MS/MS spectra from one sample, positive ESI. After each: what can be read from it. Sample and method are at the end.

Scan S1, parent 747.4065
strong (>30%): 385.198 [C21H30NaO5+]
medium (5-30%): 245.151 [C14H22NaO2+] 386.201 163.036 [C7H8NaO3+]
Annotation: The ion is C42H60NaO10+. Class: Naphthopyrans. Confidence 0.97. Elutes at 322 s.

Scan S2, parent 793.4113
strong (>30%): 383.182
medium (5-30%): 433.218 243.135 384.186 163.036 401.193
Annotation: Not annotated. Elutes at 320 s.

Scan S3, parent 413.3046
strong (>30%): 269.190 [C19H25O+] 413.305 [C27H41O3+ precursor] 69.070 [C5H9+]
medium (5-30%): 395.294 [C27H39O2+ (loss of H2O)] 251.179 [C19H23+] 270.193 109.065 [C7H9O+] 299.236 [C21H31O+] 159.117 [C12H15+] 227.179 [C17H23+]
Annotation: The ion is C27H41O3+. Confidence 1.00. Elutes at 320 s.

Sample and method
Species: Alternaria
Instrument: Q Exactive
Sample: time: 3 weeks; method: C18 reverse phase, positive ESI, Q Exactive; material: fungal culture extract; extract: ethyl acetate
Study: Chemical and Genetic Fungal Diversity
